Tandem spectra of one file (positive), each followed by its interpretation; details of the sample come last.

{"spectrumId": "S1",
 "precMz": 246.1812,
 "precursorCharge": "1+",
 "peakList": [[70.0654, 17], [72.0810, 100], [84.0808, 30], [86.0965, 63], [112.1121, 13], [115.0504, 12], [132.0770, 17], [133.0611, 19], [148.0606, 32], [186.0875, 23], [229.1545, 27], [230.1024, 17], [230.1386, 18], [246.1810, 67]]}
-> Ion C11H24N3O3+, likely [M+H]+ of C11H23N3O3; structure open. Class: Carboxylic acids and derivatives. RT = 0.3 min.
Chance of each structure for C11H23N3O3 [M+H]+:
  0.45 N8-succinylspermidine, NCCCNCCCCNC(=O)CCC(=O)O
  0.55 other

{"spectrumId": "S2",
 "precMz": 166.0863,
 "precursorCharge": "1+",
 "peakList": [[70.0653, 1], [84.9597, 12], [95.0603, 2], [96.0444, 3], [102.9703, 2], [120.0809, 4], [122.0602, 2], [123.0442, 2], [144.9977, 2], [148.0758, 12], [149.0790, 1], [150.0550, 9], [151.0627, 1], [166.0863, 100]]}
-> The ion is C9H12NO2+. RT = 0.3 min

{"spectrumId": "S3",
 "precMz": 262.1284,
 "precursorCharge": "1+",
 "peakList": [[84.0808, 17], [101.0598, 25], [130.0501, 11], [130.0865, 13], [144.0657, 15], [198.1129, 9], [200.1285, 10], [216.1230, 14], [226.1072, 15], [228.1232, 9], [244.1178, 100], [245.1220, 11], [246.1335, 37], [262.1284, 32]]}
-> Peaks explained: 244.1178 C11H18NO5+, 144.0657 C6H10NO3+, 101.0598 C5H9O2+, 84.0808 C5H10N+. The ion is C11H20NO6+. RT = 0.3 min

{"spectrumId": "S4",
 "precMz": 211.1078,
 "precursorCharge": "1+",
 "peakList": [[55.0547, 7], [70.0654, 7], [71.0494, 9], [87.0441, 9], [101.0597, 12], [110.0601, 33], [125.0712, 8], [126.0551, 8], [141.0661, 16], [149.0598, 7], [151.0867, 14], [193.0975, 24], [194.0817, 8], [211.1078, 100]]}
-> Fragments: 193.0975 C10H13N2O2+, 151.0867 C8H11N2O+, 141.0661 C6H9N2O2+, 110.0601 C6H8NO+, 101.0597 C5H9O2+, 71.0494 C4H7O+. The ion is C10H15N2O3+. RT = 0.3 min

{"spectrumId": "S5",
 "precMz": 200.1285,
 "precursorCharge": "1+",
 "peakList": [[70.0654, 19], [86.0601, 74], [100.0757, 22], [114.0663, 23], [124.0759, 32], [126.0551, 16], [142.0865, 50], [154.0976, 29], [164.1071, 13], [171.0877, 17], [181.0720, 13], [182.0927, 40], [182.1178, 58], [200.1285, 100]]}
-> Main product ions: 182.1178 C10H16NO2+, 142.0865 C7H12NO2+, 124.0759 C7H10NO+, 100.0757 C5H10NO+, 86.0601 C4H8NO+, 70.0654 C4H8N+. The ion is C10H18NO3+. RT = 0.3 min

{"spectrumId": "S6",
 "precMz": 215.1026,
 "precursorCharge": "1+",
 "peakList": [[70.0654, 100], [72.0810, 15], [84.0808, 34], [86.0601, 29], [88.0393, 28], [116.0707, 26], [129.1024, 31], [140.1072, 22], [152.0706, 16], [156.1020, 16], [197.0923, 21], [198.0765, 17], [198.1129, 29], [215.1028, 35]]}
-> Ion C9H15N2O4+, likely [M+H]+ of C9H14N2O4; structure open. Class: Carboxylic acids and derivatives. RT = 0.4 min

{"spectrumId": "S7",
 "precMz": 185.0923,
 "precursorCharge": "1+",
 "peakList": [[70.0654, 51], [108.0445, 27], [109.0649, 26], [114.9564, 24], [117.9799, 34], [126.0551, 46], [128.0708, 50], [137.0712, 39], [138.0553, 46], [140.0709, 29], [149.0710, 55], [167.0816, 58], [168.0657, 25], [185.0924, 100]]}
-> Main product ions: 167.0816 C8H11N2O2+, 149.0710 C8H9N2O+, 138.0553 C7H8NO2+, 128.0708 C6H10NO2+, 126.0551 C6H8NO2+, 70.0654 C4H8N+. The ion is C8H13N2O3+. RT = 0.4 min

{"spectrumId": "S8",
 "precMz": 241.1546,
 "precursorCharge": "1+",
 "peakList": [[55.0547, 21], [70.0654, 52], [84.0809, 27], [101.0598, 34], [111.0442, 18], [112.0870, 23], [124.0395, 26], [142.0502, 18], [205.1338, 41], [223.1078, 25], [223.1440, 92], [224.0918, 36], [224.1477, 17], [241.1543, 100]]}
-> Ion C12H21N2O3+, likely [M+H]+ of C12H20N2O3; structure open. RT = 0.4 min

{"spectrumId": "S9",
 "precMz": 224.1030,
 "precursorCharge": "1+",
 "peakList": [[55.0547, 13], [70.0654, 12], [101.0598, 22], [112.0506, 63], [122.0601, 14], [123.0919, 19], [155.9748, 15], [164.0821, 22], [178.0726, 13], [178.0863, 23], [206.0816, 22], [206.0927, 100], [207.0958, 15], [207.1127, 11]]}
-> Fragment formulas: 206.0927 C10H12N3O2+, 112.0506 C4H6N3O+. Ion C10H14N3O3+, likely [M+H]+ of C10H13N3O3; structure open. RT = 0.4 min

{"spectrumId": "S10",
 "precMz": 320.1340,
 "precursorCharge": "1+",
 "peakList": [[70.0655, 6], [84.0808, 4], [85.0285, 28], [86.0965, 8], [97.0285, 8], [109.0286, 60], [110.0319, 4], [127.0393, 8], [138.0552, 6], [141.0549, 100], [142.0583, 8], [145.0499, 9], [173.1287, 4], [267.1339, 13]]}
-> The ion is C13H22NO8+. Class: Organooxygen compounds. RT = 0.5 min

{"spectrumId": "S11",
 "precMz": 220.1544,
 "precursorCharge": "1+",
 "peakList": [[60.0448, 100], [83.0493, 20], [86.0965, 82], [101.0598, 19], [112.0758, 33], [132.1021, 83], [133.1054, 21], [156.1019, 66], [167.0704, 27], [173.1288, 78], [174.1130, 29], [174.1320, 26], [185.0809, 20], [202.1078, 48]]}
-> Ion C10H22NO4+, likely [M+H]+ of C10H21NO4; structure open. RT = 0.5 min

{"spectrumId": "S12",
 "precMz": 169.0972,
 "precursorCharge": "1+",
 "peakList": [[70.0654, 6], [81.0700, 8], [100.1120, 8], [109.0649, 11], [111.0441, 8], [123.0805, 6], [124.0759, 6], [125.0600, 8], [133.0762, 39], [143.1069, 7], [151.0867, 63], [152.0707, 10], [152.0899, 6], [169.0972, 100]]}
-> Ion C8H13N2O2+, likely [M+H]+ of C8H12N2O2; structure open. RT = 0.5 min.
Chance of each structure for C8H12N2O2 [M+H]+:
  0.30 2-[5-(2-hydroxyethyl)pyrazin-2-yl]ethanol, OCCc1cnc(CCO)cn1
  0.11 2-[3-(2-hydroxyethyl)pyrazin-2-yl]ethanol, OCCc1nccnc1CCO
  0.59 other

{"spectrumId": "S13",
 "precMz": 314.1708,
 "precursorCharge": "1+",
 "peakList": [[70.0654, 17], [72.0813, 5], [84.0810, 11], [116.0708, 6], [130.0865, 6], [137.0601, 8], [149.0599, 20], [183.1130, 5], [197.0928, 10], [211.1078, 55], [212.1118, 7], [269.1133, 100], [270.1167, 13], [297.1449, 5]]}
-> Tentative composition C14H24N3O5+. RT = 0.5 min

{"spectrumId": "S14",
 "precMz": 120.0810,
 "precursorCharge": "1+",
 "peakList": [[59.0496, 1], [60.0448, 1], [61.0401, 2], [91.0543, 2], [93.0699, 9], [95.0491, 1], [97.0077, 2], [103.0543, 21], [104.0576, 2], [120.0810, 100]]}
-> Fragment formulas: 103.0543 C8H7+, 93.0699 C7H9+, 91.0543 C7H7+. The ion is C8H10N+. RT = 0.5 min

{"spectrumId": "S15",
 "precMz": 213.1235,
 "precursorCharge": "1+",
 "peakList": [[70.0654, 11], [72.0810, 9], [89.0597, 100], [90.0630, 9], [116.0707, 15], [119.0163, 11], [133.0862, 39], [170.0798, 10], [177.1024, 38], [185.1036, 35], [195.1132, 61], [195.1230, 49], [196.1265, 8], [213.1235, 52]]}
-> Fragments: 195.1132 C10H15N2O2+, 89.0597 C4H9O2+. Ion C10H17N2O3+, likely [M+H]+ of C10H16N2O3; structure open. RT = 0.5 min.
Chance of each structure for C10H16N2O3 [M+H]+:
  0.13 OCCc1cnc(CCO)c(CCO)n1 (in silico)
  0.87 other

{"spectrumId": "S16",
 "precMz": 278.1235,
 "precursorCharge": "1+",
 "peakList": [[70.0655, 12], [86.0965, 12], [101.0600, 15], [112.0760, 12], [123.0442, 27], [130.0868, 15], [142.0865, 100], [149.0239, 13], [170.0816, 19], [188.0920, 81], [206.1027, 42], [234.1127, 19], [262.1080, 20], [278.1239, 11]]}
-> Assigned ions: 206.1027 C8H16NO5+, 188.0920 C8H14NO4+, 142.0865 C7H12NO2+, 123.0442 C7H7O2+. Ion C11H20NO7+, likely [M+H]+ of C11H19NO7; structure open. Class: Carboxylic acids and derivatives. RT = 0.6 min

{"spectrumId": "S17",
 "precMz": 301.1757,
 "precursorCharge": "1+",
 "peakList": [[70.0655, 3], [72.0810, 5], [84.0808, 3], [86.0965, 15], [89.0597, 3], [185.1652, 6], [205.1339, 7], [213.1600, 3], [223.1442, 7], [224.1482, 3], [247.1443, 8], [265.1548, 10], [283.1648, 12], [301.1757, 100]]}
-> The ion is C14H25N2O5+. RT = 0.7 min

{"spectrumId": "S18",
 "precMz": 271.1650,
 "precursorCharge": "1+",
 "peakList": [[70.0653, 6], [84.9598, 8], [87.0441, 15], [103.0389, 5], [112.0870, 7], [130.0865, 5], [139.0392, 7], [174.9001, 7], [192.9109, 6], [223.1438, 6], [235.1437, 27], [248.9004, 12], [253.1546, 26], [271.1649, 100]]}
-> Tentative composition C13H23N2O4+. RT = 0.8 min

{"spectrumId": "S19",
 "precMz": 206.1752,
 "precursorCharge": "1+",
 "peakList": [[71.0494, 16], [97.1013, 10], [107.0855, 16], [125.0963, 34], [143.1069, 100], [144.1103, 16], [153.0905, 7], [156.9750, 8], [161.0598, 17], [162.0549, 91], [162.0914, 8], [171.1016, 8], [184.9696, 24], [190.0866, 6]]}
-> Assigned ions: 143.1069 C8H15O2+, 125.0963 C8H13O+, 107.0855 C8H11+, 71.0494 C4H7O+. The ion is C10H24NO3+. RT = 0.9 min

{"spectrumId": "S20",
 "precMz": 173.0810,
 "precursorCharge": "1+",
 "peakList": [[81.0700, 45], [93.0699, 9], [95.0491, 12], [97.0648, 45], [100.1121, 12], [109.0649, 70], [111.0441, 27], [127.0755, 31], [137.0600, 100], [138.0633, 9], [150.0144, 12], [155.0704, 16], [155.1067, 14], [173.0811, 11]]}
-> The ion is C8H13O4+. RT = 1.4 min

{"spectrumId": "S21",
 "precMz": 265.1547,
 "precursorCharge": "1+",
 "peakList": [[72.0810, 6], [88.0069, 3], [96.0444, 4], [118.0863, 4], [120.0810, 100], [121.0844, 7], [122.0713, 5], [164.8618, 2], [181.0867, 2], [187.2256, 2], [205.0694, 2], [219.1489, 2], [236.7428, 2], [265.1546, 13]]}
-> Diagnostic: 120.0810 phenylalanine immonium, 72.0810 valine immonium. Putatively Phenylalanylvaline (C14H20N2O3, [M+H]+): CC(C)C(NC(=O)C(N)Cc1ccccc1)C(=O)O. Compound class: Organic acids and derivatives > Carboxylic acids and derivatives. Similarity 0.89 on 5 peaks. RT = 1.5 min

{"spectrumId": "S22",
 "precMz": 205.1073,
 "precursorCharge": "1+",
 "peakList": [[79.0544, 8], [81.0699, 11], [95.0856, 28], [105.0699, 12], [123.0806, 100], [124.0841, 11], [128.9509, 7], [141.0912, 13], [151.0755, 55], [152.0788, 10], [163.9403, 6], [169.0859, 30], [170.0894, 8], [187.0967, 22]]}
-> Fragment formulas: 169.0859 C9H13O3+, 151.0755 C9H11O2+, 123.0806 C8H11O+, 95.0856 C7H11+. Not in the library, but it fragments like Hydroxysebacic acid (O=C(O)CCCCCCC(O)CC(=O)O) offset by -14.0157 = -CH2. That gives C9H16O5 ([M+H]+). Treat the relationship as a lead only. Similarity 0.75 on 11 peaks. RT = 1.7 min

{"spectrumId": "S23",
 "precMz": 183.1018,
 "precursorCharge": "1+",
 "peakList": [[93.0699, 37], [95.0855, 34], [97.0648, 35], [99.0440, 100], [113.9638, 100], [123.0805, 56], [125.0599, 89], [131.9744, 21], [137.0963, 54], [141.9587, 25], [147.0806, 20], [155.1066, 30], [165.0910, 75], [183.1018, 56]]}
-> The ion is C10H15O3+. RT = 1.7 min

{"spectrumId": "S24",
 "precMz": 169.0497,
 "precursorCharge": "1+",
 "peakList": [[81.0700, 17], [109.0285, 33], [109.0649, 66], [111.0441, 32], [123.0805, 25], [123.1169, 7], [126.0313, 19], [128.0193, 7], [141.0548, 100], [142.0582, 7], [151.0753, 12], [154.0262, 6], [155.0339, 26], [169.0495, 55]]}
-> Assigned ions: 155.0339 C7H7O4+, 141.0548 C7H9O3+, 111.0441 C6H7O2+, 109.0285 C6H5O2+, 81.0700 C6H9+. Ion C8H9O4+, likely [M+H]+ of C8H8O4; structure open. RT = 2.0 min.
Chance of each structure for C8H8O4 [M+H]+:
  0.18 2,6-Dimethoxyquinone, COC1=CC(=O)C=C(OC)C1=O
  0.14 2,5-Dimethoxy-1,4-benzoquinone, COC1=CC(=O)C(OC)=CC1=O
  0.05 4,5-dimethoxycyclohexa-3,5-diene-1,2-dione, COC1=CC(=O)C(=O)C=C1OC
  0.04 3,5-dimethoxycyclohexa-3,5-diene-1,2-dione, COC1=CC(=O)C(=O)C(OC)=C1
  0.59 other

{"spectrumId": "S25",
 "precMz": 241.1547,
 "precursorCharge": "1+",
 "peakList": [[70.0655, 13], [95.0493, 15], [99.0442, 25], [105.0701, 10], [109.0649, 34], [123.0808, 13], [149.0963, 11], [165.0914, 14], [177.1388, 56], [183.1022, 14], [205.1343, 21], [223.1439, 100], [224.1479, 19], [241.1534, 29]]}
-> Assigned ions: 223.1439 C12H19N2O2+, 177.1388 C11H17N2+. Ion C12H21N2O3+, likely [M+H]+ of C12H20N2O3; structure open. RT = 2.0 min

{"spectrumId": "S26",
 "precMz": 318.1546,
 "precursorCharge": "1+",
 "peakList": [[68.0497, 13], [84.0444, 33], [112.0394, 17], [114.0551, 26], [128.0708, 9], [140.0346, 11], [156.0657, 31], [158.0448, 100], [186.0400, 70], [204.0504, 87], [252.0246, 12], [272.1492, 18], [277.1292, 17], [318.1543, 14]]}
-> Ion C14H24NO7+, likely [M+H]+ of C14H23NO7; structure open. Class: Carboxylic acids and derivatives. RT = 2.0 min

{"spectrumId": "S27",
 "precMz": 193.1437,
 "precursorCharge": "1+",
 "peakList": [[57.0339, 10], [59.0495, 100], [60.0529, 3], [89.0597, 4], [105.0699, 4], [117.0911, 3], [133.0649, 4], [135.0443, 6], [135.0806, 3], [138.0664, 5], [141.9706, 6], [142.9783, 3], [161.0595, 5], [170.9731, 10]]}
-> Main product ions: 59.0495 C3H7O+, 57.0339 C3H5O+. Ion C9H21O4+, likely [M+H]+ of C9H20O4; structure open. Class: Organooxygen compounds. RT = 2.1 min.
Chance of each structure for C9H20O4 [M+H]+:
  0.34 2-[2-(2-hydroxypropoxy)propoxy]propan-1-ol, CC(O)COC(C)COC(C)CO
  0.28 3-[3-(3-hydroxypropoxy)propoxy]propan-1-ol, OCCCOCCCOCCCO
  0.05 1-[2-(2-hydroxypropoxy)propoxy]propan-2-ol, CC(O)COCC(C)OCC(C)O
  0.33 other

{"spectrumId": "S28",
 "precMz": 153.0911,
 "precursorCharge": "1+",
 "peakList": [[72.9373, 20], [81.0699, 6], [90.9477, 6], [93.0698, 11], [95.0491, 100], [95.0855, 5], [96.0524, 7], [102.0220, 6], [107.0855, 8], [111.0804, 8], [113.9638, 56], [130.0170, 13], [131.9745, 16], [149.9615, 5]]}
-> Ion C9H13O2+, likely [M+H]+ of C9H12O2; structure open. RT = 2.1 min

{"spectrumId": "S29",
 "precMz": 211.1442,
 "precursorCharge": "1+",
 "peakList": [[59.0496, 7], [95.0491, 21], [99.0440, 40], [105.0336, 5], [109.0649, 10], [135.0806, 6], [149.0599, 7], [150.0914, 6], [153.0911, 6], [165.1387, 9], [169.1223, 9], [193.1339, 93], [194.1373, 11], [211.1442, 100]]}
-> The ion is C11H19N2O2+. RT = 2.1 min

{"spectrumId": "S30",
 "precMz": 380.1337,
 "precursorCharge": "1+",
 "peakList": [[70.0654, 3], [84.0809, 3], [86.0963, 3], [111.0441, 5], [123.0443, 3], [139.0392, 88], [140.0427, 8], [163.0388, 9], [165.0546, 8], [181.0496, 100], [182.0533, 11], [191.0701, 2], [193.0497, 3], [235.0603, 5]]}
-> Ion C18H22NO8+, likely [M+NH4]+ of C18H18O8; structure open. RT = 2.1 min

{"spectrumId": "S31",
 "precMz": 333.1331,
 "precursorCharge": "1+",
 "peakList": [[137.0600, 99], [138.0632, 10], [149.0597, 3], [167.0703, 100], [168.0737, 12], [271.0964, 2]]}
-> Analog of Epiafzelechin Trimethyl Ether (COc1ccc(C2Oc3cc(OC)cc(OC)c3CC2O)cc1); mass difference +15.9949, +O. So [M+H]+ of C18H20O6. Probably an extra oxygen (hydroxylated or oxidized form); the site is not known. Treat the relationship as a lead only. RT = 2.1 min

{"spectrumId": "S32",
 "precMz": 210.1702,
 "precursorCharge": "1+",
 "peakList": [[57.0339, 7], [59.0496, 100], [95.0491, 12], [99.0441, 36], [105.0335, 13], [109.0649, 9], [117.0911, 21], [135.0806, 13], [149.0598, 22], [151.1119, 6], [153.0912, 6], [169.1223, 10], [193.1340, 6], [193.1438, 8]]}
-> Ion C9H24NO4+, likely [M+NH4]+ of C9H20O4; structure open. Class: Organooxygen compounds. RT = 2.2 min

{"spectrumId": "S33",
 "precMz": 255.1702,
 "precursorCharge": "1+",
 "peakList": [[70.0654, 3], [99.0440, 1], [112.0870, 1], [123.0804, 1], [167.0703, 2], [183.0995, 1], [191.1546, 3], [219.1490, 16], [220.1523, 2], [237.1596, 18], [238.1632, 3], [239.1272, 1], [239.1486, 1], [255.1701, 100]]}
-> The ion is C13H23N2O3+. RT = 2.2 min
